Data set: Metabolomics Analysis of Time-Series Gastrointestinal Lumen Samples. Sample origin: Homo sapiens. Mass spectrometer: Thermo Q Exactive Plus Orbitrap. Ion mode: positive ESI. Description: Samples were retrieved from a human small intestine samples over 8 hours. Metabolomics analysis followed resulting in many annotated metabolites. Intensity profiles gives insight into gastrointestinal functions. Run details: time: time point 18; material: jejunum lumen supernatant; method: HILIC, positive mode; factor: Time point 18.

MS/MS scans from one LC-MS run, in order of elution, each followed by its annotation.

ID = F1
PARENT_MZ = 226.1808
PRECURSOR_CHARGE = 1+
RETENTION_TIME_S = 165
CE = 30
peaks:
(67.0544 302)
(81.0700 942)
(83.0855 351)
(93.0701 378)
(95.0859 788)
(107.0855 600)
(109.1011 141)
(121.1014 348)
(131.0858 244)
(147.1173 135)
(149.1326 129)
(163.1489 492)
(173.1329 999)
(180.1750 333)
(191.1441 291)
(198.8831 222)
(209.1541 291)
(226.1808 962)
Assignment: The ion is C13H24NO2+.
Assigned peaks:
- 67.0544: C5H7+
- 81.0700: C6H9+
- 83.0855: C6H11+
- 93.0701: C7H9+
- 95.0859: C7H11+
- 107.0855: C8H11+
- 109.1011: C8H13+
- 121.1014: C9H13+
- 131.0858: C10H11+
- 147.1173: C11H15+
- 149.1326: C11H17+
- 163.1489: C12H19+
- 173.1329: C13H17+
- 180.1750: C12H22N+
- 191.1441: C13H19O+
- 209.1541: C13H21O2+
- 226.1808: C13H24NO2+ (precursor)

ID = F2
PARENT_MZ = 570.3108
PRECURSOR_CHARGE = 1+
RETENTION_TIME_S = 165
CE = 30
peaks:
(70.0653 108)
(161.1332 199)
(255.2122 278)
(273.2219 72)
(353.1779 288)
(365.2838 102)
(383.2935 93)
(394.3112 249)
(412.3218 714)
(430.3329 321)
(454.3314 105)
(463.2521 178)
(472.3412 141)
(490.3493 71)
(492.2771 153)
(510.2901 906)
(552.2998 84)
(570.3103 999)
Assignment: Likely formula C29H47NO8S ([M+H]+, ion C29H48NO8S+).
Assigned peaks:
- 70.0653: C4H8N+
- 161.1332: C12H17+
- 255.2122: C19H27+
- 273.2219: C19H29O+
- 365.2838: C26H37O+
- 394.3112: C27H40NO+
- 412.3218: C27H42NO2+
- 430.3329: C27H44NO3+
- 454.3314: C26H46O6+•
- 463.2521: C26H39O5S+
- 510.2901: C27H44NO6S+
- 552.2998: C29H46NO7S+
- 570.3103: C29H48NO8S+ (precursor)

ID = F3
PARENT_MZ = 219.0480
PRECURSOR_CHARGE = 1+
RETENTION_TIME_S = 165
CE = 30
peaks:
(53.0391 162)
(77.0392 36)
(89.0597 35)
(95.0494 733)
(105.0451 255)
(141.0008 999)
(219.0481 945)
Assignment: Likely formula C12H10O2S ([M+H]+, ion C12H11O2S+). Likely class: Benzene and substituted derivatives.
Possible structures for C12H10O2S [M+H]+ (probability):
- Diphenylsulfone, O=S(=O)(c1ccccc1)c1ccccc1: 0.45
- not listed: 0.55
Assigned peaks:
- 53.0391: C4H5+
- 95.0494: C6H7O+
- 141.0008: C6H5O2S+
- 219.0481: C12H11O2S+ (precursor)

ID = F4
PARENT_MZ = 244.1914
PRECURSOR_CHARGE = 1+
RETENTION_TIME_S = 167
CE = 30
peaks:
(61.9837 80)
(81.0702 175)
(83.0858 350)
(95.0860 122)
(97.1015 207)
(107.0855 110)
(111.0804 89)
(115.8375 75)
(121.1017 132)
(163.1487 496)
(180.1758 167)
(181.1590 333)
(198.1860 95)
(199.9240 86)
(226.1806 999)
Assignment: Likely formula C13H25NO3 ([M+H]+, ion C13H26NO3+).
Possible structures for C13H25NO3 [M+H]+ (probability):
- 12-formamidododecanoic acid, O=CNCCCCCCCCCCCC(=O)O: 0.16
- N-Undecanoylglycine, CCCCCCCCCCC(=O)NCC(=O)O: 0.09
- 13-amino-13-oxotridecanoic acid, NC(=O)CCCCCCCCCCCC(=O)O (in silico): 0.03
- not listed: 0.72
Assigned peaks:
- 81.0702: C6H9+
- 83.0858: C6H11+
- 95.0860: C7H11+
- 97.1015: C7H13+
- 107.0855: C8H11+
- 111.0804: C7H11O+
- 121.1017: C9H13+
- 163.1487: C12H19+
- 180.1758: C12H22N+
- 181.1590: C12H21O+
- 198.1860: C12H24NO+
- 226.1806: C13H24NO2+

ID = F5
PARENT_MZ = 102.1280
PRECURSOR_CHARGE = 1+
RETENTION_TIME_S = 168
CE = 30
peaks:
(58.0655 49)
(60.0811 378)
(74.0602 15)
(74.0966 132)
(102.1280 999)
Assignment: The ion is C6H16N+. Likely class: Organonitrogen compounds.
Assigned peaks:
- 58.0655: C3H8N+
- 60.0811: C3H10N+
- 74.0966: C4H12N+
- 102.1280: C6H16N+ (precursor)

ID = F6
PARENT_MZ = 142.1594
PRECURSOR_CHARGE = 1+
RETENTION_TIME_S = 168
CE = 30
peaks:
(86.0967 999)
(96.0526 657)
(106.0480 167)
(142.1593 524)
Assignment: The ion is C9H20N+.
Assigned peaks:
- 86.0967: C5H12N+
- 142.1593: C9H20N+ (precursor)

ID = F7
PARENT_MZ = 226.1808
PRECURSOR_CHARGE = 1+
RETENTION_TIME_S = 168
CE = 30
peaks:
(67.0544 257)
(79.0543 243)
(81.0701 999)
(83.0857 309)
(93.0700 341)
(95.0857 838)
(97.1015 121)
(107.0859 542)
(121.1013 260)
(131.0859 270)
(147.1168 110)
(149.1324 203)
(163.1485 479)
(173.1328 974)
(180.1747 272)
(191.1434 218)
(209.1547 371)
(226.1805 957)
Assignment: The ion is C13H24NO2+.
Assigned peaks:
- 67.0544: C5H7+
- 79.0543: C6H7+
- 81.0701: C6H9+
- 83.0857: C6H11+
- 93.0700: C7H9+
- 95.0857: C7H11+
- 97.1015: C7H13+
- 107.0859: C8H11+
- 121.1013: C9H13+
- 131.0859: C10H11+
- 147.1168: C11H15+
- 149.1324: C11H17+
- 163.1485: C12H19+
- 173.1328: C13H17+
- 180.1747: C12H22N+
- 191.1434: C13H19O+
- 209.1547: C13H21O2+
- 226.1805: C13H24NO2+ (precursor)

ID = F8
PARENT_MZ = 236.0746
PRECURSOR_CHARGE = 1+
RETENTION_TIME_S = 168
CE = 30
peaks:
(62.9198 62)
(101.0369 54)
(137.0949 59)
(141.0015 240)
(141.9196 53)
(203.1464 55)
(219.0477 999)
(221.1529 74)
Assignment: The ion is C12H14NO2S+.
Assigned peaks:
- 141.0015: C6H5O2S+
- 219.0477: C12H11O2S+

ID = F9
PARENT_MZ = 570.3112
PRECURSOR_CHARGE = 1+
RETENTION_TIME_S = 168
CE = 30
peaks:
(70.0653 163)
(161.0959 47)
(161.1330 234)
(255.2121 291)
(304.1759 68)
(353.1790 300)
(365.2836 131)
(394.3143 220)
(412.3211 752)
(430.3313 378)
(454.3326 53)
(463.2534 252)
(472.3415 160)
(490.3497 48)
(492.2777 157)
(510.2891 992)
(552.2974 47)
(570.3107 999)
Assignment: Likely formula C29H47NO8S ([M+H]+, ion C29H48NO8S+).
Assigned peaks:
- 70.0653: C4H8N+
- 161.0959: C11H13O+
- 161.1330: C12H17+
- 255.2121: C19H27+
- 304.1759: C14H26NO6+
- 353.1790: C19H29O4S+
- 394.3143: C24H44NOS+
- 412.3211: C27H42NO2+
- 463.2534: C26H39O5S+
- 492.2777: C27H42NO5S+
- 510.2891: C27H44NO6S+
- 570.3107: C29H48NO8S+ (precursor)

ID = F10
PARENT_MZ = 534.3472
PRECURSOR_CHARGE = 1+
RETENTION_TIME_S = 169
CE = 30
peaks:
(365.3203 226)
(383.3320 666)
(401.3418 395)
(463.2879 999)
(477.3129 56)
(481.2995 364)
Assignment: Likely formula C27H48O7S ([M+NH4]+, ion C27H52NO7S+).
Assigned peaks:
- 463.2879: C27H43O4S+
- 481.2995: C27H45O5S+

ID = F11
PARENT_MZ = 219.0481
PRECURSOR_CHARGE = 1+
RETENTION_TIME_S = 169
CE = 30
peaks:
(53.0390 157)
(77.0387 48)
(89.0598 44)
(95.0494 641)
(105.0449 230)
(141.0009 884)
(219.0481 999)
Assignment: Likely formula C12H10O2S ([M+H]+, ion C12H11O2S+).
Possible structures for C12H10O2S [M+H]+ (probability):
- Diphenylsulfone, O=S(=O)(c1ccccc1)c1ccccc1: 0.45
- not listed: 0.55
Assigned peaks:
- 53.0390: C4H5+
- 77.0387: C6H5+
- 95.0494: C6H7O+
- 141.0009: C6H5O2S+
- 219.0481: C12H11O2S+ (precursor)

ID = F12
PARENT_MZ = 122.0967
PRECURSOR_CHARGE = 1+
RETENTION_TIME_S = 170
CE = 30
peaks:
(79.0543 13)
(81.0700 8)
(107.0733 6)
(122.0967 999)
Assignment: The ion is C8H12N+.
Assigned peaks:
- 79.0543: C6H7+
- 81.0700: C6H9+
- 107.0733: C7H9N+•
- 122.0967: C8H12N+ (precursor)

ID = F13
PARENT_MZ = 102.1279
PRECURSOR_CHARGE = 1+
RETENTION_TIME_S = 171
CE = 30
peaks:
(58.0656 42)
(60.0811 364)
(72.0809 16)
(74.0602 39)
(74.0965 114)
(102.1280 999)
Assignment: The ion is C6H16N+.
Assigned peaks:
- 58.0656: C3H8N+
- 60.0811: C3H10N+
- 72.0809: C4H10N+
- 74.0965: C4H12N+
- 102.1280: C6H16N+ (precursor)

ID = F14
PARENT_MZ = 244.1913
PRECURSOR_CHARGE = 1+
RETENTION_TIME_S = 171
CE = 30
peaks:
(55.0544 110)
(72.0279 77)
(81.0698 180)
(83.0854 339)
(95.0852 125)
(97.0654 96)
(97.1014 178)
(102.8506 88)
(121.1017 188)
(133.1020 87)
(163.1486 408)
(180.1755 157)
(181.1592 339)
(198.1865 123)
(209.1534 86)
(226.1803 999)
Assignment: The ion is C13H26NO3+.
Assigned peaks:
- 55.0544: C4H7+
- 81.0698: C6H9+
- 83.0854: C6H11+
- 95.0852: C7H11+
- 97.0654: C6H9O+
- 97.1014: C7H13+
- 121.1017: C9H13+
- 133.1020: C10H13+
- 163.1486: C12H19+
- 180.1755: C12H22N+
- 181.1592: C12H21O+
- 198.1865: C12H24NO+
- 209.1534: C13H21O2+
- 226.1803: C13H24NO2+

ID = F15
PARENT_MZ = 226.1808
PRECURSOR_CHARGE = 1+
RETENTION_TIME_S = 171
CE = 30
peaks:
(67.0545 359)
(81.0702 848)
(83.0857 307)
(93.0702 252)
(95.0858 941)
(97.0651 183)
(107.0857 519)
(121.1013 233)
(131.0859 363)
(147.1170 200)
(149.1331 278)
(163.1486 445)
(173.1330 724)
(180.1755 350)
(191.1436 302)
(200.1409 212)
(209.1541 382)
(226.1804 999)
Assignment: The ion is C13H24NO2+.
Assigned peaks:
- 67.0545: C5H7+
- 81.0702: C6H9+
- 83.0857: C6H11+
- 93.0702: C7H9+
- 95.0858: C7H11+
- 97.0651: C6H9O+
- 107.0857: C8H11+
- 121.1013: C9H13+
- 131.0859: C10H11+
- 147.1170: C11H15+
- 149.1331: C11H17+
- 163.1486: C12H19+
- 173.1330: C13H17+
- 180.1755: C12H22N+
- 191.1436: C13H19O+
- 209.1541: C13H21O2+
- 226.1804: C13H24NO2+ (precursor)

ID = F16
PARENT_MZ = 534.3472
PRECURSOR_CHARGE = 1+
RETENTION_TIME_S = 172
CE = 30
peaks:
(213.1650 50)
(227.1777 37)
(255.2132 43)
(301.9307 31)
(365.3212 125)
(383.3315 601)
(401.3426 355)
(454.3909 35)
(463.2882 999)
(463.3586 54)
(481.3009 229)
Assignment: Likely formula C27H48O7S ([M+NH4]+, ion C27H52NO7S+).
Assigned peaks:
- 213.1650: C16H21+
- 463.2882: C27H43O4S+
- 481.3009: C27H45O5S+

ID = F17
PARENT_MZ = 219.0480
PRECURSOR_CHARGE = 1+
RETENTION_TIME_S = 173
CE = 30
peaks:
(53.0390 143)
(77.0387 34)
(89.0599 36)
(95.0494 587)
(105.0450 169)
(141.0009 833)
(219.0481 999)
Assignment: The ion is C12H11O2S+. Likely class: Benzene and substituted derivatives.
Assigned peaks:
- 53.0390: C4H5+
- 77.0387: C6H5+
- 95.0494: C6H7O+
- 141.0009: C6H5O2S+
- 219.0481: C12H11O2S+ (precursor)

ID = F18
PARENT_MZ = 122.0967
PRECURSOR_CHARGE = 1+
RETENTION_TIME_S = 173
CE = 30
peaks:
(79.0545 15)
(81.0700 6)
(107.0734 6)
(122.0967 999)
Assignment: The ion is C8H12N+.
Assigned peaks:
- 79.0545: C6H7+
- 81.0700: C6H9+
- 107.0734: C7H9N+•
- 122.0967: C8H12N+ (precursor)

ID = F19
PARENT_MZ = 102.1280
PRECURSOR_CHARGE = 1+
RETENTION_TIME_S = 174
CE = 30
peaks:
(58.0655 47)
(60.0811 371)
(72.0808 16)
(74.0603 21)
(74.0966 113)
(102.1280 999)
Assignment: The ion is C6H16N+.
Assigned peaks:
- 58.0655: C3H8N+
- 60.0811: C3H10N+
- 72.0808: C4H10N+
- 74.0966: C4H12N+
- 102.1280: C6H16N+ (precursor)

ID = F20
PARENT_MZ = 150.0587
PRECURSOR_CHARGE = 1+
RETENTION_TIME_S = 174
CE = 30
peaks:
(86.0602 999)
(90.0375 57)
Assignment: Likely formula C5H11NO2S ([M+H]+, ion C5H12NO2S+).
Assigned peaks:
- 86.0602: C4H8NO+
- 90.0375: C3H8NS+

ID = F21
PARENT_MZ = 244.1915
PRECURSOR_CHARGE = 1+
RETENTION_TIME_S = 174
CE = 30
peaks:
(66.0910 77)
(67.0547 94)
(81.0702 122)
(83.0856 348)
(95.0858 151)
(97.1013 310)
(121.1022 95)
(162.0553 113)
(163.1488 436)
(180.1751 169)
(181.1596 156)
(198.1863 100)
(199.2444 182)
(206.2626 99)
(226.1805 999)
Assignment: Likely formula C13H25NO3 ([M+H]+, ion C13H26NO3+). Likely class: Fatty Acyls.
Possible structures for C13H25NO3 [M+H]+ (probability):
- 12-formamidododecanoic acid, O=CNCCCCCCCCCCCC(=O)O: 0.16
- N-Undecanoylglycine, CCCCCCCCCCC(=O)NCC(=O)O: 0.09
- 13-amino-13-oxotridecanoic acid, NC(=O)CCCCCCCCCCCC(=O)O (in silico): 0.03
- not listed: 0.72
Assigned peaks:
- 67.0547: C5H7+
- 81.0702: C6H9+
- 83.0856: C6H11+
- 95.0858: C7H11+
- 97.1013: C7H13+
- 121.1022: C9H13+
- 163.1488: C12H19+
- 180.1751: C12H22N+
- 181.1596: C12H21O+
- 198.1863: C12H24NO+
- 226.1805: C13H24NO2+

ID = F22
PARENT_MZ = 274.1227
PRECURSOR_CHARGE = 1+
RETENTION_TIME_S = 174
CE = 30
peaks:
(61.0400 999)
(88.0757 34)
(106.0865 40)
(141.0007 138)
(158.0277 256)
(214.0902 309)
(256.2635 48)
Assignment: Formula only (level 4): C11H19N3O3S, [M+H]+.
Assigned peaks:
- 106.0865: C4H12NO2+
- 141.0007: C6H5O2S+
- 158.0277: C6H8NO2S+
- 214.0902: C10H16NO2S+

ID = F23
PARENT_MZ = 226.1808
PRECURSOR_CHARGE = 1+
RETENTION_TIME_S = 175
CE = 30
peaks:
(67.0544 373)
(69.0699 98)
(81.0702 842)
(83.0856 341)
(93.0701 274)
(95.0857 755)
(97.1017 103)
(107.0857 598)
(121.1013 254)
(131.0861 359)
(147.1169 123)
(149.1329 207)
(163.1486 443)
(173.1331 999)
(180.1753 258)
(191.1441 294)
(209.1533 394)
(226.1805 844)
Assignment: The ion is C13H24NO2+.
Assigned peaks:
- 67.0544: C5H7+
- 69.0699: C5H9+
- 81.0702: C6H9+
- 83.0856: C6H11+
- 93.0701: C7H9+
- 95.0857: C7H11+
- 97.1017: C7H13+
- 107.0857: C8H11+
- 121.1013: C9H13+
- 131.0861: C10H11+
- 147.1169: C11H15+
- 149.1329: C11H17+
- 163.1486: C12H19+
- 173.1331: C13H17+
- 180.1753: C12H22N+
- 191.1441: C13H19O+
- 209.1533: C13H21O2+
- 226.1805: C13H24NO2+ (precursor)

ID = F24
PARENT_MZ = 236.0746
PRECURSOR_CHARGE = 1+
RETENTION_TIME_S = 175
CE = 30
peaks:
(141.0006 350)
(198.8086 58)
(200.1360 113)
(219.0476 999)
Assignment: The ion is C12H14NO2S+.
Assigned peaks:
- 141.0006: C6H5O2S+
- 219.0476: C12H11O2S+

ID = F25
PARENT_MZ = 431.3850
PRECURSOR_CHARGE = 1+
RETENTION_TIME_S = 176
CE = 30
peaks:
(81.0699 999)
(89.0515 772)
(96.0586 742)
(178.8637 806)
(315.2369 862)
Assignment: Unknown.

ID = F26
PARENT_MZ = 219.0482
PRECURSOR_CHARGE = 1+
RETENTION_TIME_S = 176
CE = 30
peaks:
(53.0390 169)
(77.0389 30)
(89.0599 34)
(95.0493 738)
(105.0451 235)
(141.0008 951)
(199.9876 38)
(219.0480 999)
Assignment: Likely formula C12H10O2S ([M+H]+, ion C12H11O2S+). Likely class: Benzene and substituted derivatives.
Possible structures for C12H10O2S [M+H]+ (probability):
- Diphenylsulfone, O=S(=O)(c1ccccc1)c1ccccc1: 0.45
- not listed: 0.55
Assigned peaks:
- 53.0390: C4H5+
- 95.0493: C6H7O+
- 141.0008: C6H5O2S+
- 219.0480: C12H11O2S+ (precursor)

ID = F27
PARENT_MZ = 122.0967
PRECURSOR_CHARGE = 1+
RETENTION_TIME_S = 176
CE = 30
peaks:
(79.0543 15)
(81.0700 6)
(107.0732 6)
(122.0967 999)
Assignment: The ion is C8H12N+.
Assigned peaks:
- 79.0543: C6H7+
- 81.0700: C6H9+
- 107.0732: C7H9N+•
- 122.0967: C8H12N+ (precursor)

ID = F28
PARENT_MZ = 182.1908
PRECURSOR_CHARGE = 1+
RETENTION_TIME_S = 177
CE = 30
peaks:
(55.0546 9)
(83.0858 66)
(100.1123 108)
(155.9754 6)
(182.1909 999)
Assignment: The ion is C12H24N+.
Assigned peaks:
- 55.0546: C4H7+
- 83.0858: C6H11+
- 100.1123: C6H14N+
- 182.1909: C12H24N+ (precursor)

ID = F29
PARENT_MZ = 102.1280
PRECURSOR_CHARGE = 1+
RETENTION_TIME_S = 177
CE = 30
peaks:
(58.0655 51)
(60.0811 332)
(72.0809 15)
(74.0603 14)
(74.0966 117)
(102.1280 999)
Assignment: The ion is C6H16N+.
Assigned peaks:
- 58.0655: C3H8N+
- 60.0811: C3H10N+
- 72.0809: C4H10N+
- 74.0966: C4H12N+
- 102.1280: C6H16N+ (precursor)
